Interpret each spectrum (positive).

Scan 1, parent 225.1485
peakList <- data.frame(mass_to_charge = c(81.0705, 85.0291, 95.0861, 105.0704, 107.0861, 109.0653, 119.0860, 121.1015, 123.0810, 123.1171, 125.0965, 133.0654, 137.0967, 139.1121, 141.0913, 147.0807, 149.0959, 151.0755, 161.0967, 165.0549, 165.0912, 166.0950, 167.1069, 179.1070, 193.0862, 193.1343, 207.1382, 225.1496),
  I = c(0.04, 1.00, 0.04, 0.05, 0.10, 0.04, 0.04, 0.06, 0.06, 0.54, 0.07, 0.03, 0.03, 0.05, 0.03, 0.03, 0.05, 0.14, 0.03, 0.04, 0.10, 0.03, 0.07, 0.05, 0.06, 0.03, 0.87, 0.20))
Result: The ion is C13H21O3+. tR 336 s.
Peak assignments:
  81.0705 C6H9+
  85.0291 C4H5O2+
  105.0704 C8H9+
  107.0861 C8H11+
  119.0860 C9H11+
  121.1015 C9H13+
  123.0810 C8H11O+
  123.1171 C9H15+
  125.0965 C8H13O+
  139.1121 C9H15O+
  149.0959 C10H13O+
  151.0755 C9H11O2+
  165.0912 C10H13O2+
  167.1069 C10H15O2+
  179.1070 C11H15O2+
  207.1382 C13H19O2+
  225.1496 C13H21O3+ precursor

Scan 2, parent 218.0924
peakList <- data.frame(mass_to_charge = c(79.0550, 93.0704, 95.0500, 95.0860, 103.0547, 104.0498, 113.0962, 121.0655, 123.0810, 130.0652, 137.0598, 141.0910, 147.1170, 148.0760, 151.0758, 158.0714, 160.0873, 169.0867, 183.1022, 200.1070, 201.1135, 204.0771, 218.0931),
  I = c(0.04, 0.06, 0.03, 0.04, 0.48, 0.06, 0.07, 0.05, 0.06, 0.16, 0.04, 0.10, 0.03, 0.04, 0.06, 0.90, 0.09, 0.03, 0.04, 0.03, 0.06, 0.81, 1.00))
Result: Ion C11H12N3O2+, likely [M+H]+ of C11H11N3O2; structure open. Class: Diazanaphthalenes. tR 338 s.
Candidates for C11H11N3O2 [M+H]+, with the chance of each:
  COC(=O)c1nnc2cc(C)c(C)cc2n1 (in silico) 14%
  none of these 86%
Peak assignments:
  79.0550 C6H7+
  93.0704 C7H9+
  103.0547 C8H7+
  104.0498 C7H6N+
  121.0655 C8H9O+
  123.0810 C8H11O+
  130.0652 C9H8N+
  137.0598 C8H9O2+
  148.0760 C9H10NO+
  151.0758 C9H11O2+
  158.0714 C9H8N3+
  160.0873 C9H10N3+
  204.0771 C10H10N3O2+
  218.0931 C11H12N3O2+ precursor

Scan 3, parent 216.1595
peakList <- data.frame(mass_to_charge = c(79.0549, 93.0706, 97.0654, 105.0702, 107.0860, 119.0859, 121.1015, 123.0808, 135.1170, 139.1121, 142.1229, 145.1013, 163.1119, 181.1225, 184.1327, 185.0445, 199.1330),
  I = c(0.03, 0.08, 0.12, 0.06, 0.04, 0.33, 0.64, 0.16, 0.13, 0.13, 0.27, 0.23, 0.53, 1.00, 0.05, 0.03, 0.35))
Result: The ion is C11H22NO3+. tR 340 s.
Peak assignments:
  93.0706 C7H9+
  97.0654 C6H9O+
  105.0702 C8H9+
  107.0860 C8H11+
  119.0859 C9H11+
  121.1015 C9H13+
  123.0808 C8H11O+
  135.1170 C10H15+
  139.1121 C9H15O+
  145.1013 C11H13+
  163.1119 C11H15O+
  181.1225 C11H17O2+
  184.1327 C10H18NO2+
  199.1330 C11H19O3+

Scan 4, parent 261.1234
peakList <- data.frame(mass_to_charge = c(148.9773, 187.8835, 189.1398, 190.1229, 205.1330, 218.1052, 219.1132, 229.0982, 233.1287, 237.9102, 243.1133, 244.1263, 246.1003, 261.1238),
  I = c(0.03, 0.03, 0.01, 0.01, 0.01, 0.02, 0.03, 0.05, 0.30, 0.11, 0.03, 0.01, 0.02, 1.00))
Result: The ion is C14H17N2O3+. tR 341 s.
Peak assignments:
  189.1398 C12H17N2+
  219.1132 C12H15N2O2+
  229.0982 C13H13N2O2+
  233.1287 C13H17N2O2+
  243.1133 C14H15N2O2+
  261.1238 C14H17N2O3+ precursor

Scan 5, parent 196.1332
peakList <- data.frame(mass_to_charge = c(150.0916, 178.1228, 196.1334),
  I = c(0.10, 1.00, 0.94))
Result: The ion is C11H18NO2+. tR 342 s.
Peak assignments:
  150.0916 C9H12NO+
  178.1228 C11H16NO+
  196.1334 C11H18NO2+ precursor

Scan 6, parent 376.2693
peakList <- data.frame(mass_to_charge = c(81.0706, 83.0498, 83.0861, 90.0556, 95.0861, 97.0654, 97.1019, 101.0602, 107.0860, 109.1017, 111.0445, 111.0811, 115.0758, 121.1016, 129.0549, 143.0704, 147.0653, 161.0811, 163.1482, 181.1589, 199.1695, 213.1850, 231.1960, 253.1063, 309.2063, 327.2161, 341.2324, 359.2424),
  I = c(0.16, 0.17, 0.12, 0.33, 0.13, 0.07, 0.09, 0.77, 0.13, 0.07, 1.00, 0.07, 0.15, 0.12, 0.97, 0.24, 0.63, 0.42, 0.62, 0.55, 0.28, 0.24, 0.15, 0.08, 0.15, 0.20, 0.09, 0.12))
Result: The ion is C19H38NO6+. Class: Fatty Acyls. tR 343 s.
Peak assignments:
  81.0706 C6H9+
  83.0498 C5H7O+
  83.0861 C6H11+
  95.0861 C7H11+
  97.0654 C6H9O+
  97.1019 C7H13+
  101.0602 C5H9O2+
  107.0860 C8H11+
  109.1017 C8H13+
  111.0445 C6H7O2+
  111.0811 C7H11O+
  115.0758 C6H11O2+
  121.1016 C9H13+
  129.0549 C6H9O3+
  143.0704 C7H11O3+
  147.0653 C6H11O4+
  161.0811 C7H13O4+
  163.1482 C12H19+
  181.1589 C12H21O+
  199.1695 C12H23O2+
  213.1850 C13H25O2+
  231.1960 C13H27O3+
  309.2063 C18H29O4+
  341.2324 C19H33O5+

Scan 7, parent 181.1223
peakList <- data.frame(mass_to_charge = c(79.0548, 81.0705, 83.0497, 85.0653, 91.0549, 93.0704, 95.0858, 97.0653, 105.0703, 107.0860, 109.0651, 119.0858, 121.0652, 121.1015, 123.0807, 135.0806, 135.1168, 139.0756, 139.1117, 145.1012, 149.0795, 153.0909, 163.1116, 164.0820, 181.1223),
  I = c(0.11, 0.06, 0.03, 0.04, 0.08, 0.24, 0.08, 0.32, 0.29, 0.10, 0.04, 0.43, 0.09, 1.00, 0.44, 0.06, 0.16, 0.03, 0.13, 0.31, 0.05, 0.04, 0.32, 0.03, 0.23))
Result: The ion is C11H17O2+. May be an in-source fragment. tR 343 s.
Peak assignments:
  79.0548 C6H7+
  81.0705 C6H9+
  91.0549 C7H7+
  93.0704 C7H9+
  95.0858 C7H11+
  97.0653 C6H9O+
  105.0703 C8H9+
  107.0860 C8H11+
  109.0651 C7H9O+
  119.0858 C9H11+
  121.0652 C8H9O+
  121.1015 C9H13+
  123.0807 C8H11O+
  135.0806 C9H11O+
  135.1168 C10H15+
  139.1117 C9H15O+
  145.1012 C11H13+
  153.0909 C9H13O2+
  163.1116 C11H15O+
  181.1223 C11H17O2+ precursor

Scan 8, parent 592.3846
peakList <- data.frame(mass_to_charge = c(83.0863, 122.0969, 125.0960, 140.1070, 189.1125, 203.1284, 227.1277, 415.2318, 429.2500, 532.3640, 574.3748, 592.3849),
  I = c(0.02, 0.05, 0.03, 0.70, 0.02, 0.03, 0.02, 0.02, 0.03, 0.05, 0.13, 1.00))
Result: The ion is C33H54NO8+. tR 344 s.
Peak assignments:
  122.0969 C8H12N+
  125.0960 C8H13O+
  140.1070 C8H14NO+
  429.2500 C22H37O8+
  532.3640 C31H50NO6+
  574.3748 C33H52NO7+
  592.3849 C33H54NO8+ precursor

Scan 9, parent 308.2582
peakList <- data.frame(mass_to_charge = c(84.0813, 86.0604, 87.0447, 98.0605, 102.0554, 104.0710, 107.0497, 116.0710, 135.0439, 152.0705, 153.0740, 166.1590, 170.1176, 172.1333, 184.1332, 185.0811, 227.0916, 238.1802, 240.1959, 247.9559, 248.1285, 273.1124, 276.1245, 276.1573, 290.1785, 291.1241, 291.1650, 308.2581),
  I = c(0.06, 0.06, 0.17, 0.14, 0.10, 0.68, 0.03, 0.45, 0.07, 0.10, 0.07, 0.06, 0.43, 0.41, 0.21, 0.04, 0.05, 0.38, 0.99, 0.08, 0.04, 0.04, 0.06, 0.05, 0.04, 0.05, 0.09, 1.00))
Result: The ion is C19H34NO2+. tR 344 s.
Peak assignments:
  84.0813 C5H10N+
  86.0604 C4H8NO+
  87.0447 C4H7O2+
  98.0605 C5H8NO+
  102.0554 C4H8NO2+
  104.0710 C4H10NO2+
  116.0710 C5H10NO2+
  135.0439 C8H7O2+
  152.0705 C8H10NO2+
  166.1590 C11H20N+
  170.1176 C9H16NO2+
  172.1333 C9H18NO2+
  184.1332 C10H18NO2+
  238.1802 C14H24NO2+
  240.1959 C14H26NO2+
  308.2581 C19H34NO2+ precursor

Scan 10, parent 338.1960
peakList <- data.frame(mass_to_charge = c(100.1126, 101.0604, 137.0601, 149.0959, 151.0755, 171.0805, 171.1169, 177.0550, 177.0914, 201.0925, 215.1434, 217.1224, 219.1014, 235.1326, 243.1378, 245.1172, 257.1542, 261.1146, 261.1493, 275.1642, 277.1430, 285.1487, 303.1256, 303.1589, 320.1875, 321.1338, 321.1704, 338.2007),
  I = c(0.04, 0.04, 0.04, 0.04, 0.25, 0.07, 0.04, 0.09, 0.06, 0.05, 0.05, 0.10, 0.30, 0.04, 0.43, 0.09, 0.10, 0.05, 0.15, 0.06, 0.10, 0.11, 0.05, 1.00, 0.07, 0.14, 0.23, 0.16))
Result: The ion is C18H28NO5+. tR 347 s.
Peak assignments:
  101.0604 C5H9O2+
  137.0601 C8H9O2+
  149.0959 C10H13O+
  151.0755 C9H11O2+
  171.0805 C12H11O+
  171.1169 C13H15+
  177.0550 C10H9O3+
  177.0914 C11H13O2+
  215.1434 C15H19O+
  217.1224 C14H17O2+
  219.1014 C13H15O3+
  235.1326 C14H19O3+
  243.1378 C16H19O2+
  245.1172 C15H17O3+
  257.1542 C17H21O2+
  261.1493 C16H21O3+
  275.1642 C17H23O3+
  285.1487 C18H21O3+
  303.1589 C18H23O4+
  321.1704 C18H25O5+
  338.2007 C18H28NO5+ precursor

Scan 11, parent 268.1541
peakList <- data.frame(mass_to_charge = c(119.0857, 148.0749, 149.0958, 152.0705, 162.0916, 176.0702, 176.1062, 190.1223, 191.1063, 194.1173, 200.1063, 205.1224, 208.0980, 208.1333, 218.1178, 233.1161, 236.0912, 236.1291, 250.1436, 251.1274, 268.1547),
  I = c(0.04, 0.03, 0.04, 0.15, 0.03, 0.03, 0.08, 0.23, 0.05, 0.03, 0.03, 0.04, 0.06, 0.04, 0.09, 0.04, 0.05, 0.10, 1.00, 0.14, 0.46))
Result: The ion is C14H22NO4+. tR 349 s.
Peak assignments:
  119.0857 C9H11+
  152.0705 C8H10NO2+
  190.1223 C12H16NO+
  191.1063 C12H15O2+
  205.1224 C13H17O2+
  208.0980 C11H14NO3+
  208.1333 C12H18NO2+
  218.1178 C13H16NO2+
  236.1291 C13H18NO3+
  250.1436 C14H20NO3+
  251.1274 C14H19O4+
  268.1547 C14H22NO4+ precursor

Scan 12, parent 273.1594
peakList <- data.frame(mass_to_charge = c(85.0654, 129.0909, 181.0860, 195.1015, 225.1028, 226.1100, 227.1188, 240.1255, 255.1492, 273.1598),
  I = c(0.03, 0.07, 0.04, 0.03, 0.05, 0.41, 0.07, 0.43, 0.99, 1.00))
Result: Ion C16H21N2O2+, likely [M+H]+ of C16H20N2O2; structure open. tR 350 s.
Peak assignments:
  129.0909 C7H13O2+
  225.1028 C14H13N2O+
  226.1100 C14H14N2O+•
  227.1188 C14H15N2O+
  240.1255 C15H16N2O+•
  255.1492 C16H19N2O+
  273.1598 C16H21N2O2+ precursor

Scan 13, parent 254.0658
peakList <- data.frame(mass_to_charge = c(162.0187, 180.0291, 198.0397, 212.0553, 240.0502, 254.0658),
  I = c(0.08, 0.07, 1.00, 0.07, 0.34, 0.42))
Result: Ion C11H12NO6+, likely [M+H]+ of C11H11NO6; structure open. Class: Pyridines and derivatives. tR 352 s.
Candidates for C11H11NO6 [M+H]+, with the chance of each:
  trimethyl pyridine-2,4,6-tricarboxylate, COC(=O)c1cc(C(=O)OC)nc(C(=O)OC)c1 42%
  2-[2,6-bis(methoxycarbonyl)-4-pyridinyl]acetic acid, COC(=O)c1cc(CC(=O)O)cc(C(=O)OC)n1 4%
  dimethyl 4-acetyloxypyridine-2,6-dicarboxylate, COC(=O)c1cc(OC(C)=O)cc(C(=O)OC)n1 4%
  none of these 50%
Peak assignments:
  180.0291 C8H6NO4+
  198.0397 C8H8NO5+
  212.0553 C9H10NO5+
  240.0502 C10H10NO6+
  254.0658 C11H12NO6+ precursor

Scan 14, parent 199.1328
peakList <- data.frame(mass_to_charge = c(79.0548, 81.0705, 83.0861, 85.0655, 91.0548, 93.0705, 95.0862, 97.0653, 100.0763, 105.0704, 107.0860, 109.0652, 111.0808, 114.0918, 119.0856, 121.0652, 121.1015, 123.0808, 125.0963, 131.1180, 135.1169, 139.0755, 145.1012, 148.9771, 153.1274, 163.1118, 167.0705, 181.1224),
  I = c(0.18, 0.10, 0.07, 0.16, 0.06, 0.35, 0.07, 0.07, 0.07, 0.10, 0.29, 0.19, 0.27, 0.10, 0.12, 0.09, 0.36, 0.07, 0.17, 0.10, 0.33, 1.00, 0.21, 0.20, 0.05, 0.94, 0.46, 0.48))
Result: The ion is C11H19O3+. tR 356 s.
Peak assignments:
  79.0548 C6H7+
  81.0705 C6H9+
  83.0861 C6H11+
  85.0655 C5H9O+
  91.0548 C7H7+
  93.0705 C7H9+
  95.0862 C7H11+
  97.0653 C6H9O+
  105.0704 C8H9+
  107.0860 C8H11+
  109.0652 C7H9O+
  111.0808 C7H11O+
  119.0856 C9H11+
  121.0652 C8H9O+
  121.1015 C9H13+
  123.0808 C8H11O+
  125.0963 C8H13O+
  135.1169 C10H15+
  139.0755 C8H11O2+
  145.1012 C11H13+
  153.1274 C10H17O+
  163.1118 C11H15O+
  181.1224 C11H17O2+

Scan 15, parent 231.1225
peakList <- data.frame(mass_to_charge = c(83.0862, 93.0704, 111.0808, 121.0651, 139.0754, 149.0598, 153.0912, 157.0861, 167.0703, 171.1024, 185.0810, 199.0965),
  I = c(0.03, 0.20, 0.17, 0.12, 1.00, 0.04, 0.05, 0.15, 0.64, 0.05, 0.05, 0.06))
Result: Ion C11H19O5+, likely [M+H]+ of C11H18O5; structure open. tR 357 s.
Candidates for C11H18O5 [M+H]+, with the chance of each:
  dimethyl 4-oxononanedioate, COC(=O)CCCCC(=O)CCC(=O)OC 12%
  none of these 88%
Peak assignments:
  93.0704 C7H9+
  111.0808 C7H11O+
  121.0651 C8H9O+
  139.0754 C8H11O2+
  153.0912 C9H13O2+
  157.0861 C8H13O3+
  167.0703 C9H11O3+
  171.1024 C9H15O3+
  185.0810 C9H13O4+
  199.0965 C10H15O4+

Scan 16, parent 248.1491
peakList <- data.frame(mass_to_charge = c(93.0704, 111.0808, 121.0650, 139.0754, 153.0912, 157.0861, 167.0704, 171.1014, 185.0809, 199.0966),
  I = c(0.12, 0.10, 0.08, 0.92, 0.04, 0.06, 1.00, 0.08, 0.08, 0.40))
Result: Ion C11H22NO5+, likely [M+NH4]+ of C11H18O5; structure open. Class: Keto acids and derivatives. tR 357 s.
Peak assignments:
  93.0704 C7H9+
  111.0808 C7H11O+
  121.0650 C8H9O+
  139.0754 C8H11O2+
  153.0912 C9H13O2+
  157.0861 C8H13O3+
  167.0704 C9H11O3+
  171.1014 C9H15O3+
  185.0809 C9H13O4+
  199.0966 C10H15O4+

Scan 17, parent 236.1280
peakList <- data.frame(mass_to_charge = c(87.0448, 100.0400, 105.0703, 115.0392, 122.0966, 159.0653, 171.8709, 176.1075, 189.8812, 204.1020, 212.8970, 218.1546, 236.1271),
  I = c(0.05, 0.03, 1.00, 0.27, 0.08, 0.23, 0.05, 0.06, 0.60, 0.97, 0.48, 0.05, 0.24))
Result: Ion C13H18NO3+, likely [M+H]+ of C13H17NO3; structure open. Class: Fatty Acyls. tR 357 s.
Candidates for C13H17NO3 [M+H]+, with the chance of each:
  methyl 4-oxo-4-(2-phenylethylamino)butanoate, COC(=O)CCC(=O)NCCc1ccccc1 (in silico) 14%
  5-oxo-5-(2-phenylethylamino)pentanoic acid, O=C(O)CCCC(=O)NCCc1ccccc1 5%
  none of these 81%
Peak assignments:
  87.0448 C4H7O2+
  105.0703 C8H9+
  115.0392 C5H7O3+
  122.0966 C8H12N+
  176.1075 C11H14NO+
  204.1020 C12H14NO2+
  236.1271 C13H18NO3+ precursor

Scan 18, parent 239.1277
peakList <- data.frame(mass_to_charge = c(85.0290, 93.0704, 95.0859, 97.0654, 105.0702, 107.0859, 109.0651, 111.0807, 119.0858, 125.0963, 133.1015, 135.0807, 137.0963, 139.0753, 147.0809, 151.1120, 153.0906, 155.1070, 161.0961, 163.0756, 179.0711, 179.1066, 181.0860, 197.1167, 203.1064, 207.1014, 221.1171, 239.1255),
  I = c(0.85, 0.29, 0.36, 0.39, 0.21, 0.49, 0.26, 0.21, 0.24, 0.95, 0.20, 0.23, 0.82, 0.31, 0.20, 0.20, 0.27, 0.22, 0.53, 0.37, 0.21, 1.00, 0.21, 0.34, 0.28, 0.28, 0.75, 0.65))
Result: No annotation. tR 359 s.

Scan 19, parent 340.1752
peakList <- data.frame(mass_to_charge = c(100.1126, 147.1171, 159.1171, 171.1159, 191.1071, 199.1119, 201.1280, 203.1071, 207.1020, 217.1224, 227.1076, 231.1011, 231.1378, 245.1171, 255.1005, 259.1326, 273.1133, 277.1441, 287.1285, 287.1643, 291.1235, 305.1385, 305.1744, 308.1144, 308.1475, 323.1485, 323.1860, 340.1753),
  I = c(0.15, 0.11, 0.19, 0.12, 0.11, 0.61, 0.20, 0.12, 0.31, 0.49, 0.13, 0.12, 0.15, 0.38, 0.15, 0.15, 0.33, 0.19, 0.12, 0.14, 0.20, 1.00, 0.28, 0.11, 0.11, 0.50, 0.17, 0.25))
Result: Ion C17H26NO6+, likely [M+NH4]+ of C17H22O6; structure open. tR 360 s.
Peak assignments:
  147.1171 C11H15+
  159.1171 C12H15+
  191.1071 C12H15O2+
  199.1119 C14H15O+
  201.1280 C14H17O+
  203.1071 C13H15O2+
  207.1020 C12H15O3+
  217.1224 C14H17O2+
  227.1076 C15H15O2+
  231.1011 C14H15O3+
  231.1378 C15H19O2+
  245.1171 C15H17O3+
  259.1326 C16H19O3+
  273.1133 C16H17O4+
  277.1441 C16H21O4+
  287.1285 C17H19O4+
  291.1235 C16H19O5+
  305.1385 C17H21O5+
  340.1753 C17H26NO6+ precursor

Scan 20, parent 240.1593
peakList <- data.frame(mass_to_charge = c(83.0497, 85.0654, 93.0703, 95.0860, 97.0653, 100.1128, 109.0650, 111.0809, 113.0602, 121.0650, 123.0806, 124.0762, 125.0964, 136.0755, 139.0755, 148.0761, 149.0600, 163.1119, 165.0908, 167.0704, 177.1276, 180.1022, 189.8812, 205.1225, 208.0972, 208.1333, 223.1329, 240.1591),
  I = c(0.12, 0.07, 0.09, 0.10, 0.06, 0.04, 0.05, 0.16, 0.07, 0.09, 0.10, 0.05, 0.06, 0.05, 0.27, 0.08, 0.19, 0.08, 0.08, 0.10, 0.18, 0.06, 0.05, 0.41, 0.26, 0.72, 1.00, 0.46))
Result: The ion is C13H22NO3+. tR 362 s.
Peak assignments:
  83.0497 C5H7O+
  85.0654 C5H9O+
  93.0703 C7H9+
  95.0860 C7H11+
  97.0653 C6H9O+
  109.0650 C7H9O+
  111.0809 C7H11O+
  113.0602 C6H9O2+
  121.0650 C8H9O+
  123.0806 C8H11O+
  125.0964 C8H13O+
  139.0755 C8H11O2+
  163.1119 C11H15O+
  165.0908 C10H13O2+
  167.0704 C9H11O3+
  177.1276 C12H17O+
  180.1022 C10H14NO2+
  205.1225 C13H17O2+
  208.1333 C12H18NO2+
  223.1329 C13H19O3+
  240.1591 C13H22NO3+ precursor

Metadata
Acquired on: Q Exactive
Preparation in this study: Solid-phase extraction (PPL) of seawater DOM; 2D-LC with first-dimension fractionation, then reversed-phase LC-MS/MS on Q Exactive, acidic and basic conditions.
Run type: pooled QC
Method: basic mobile phase
Data set: 2D-DOM I
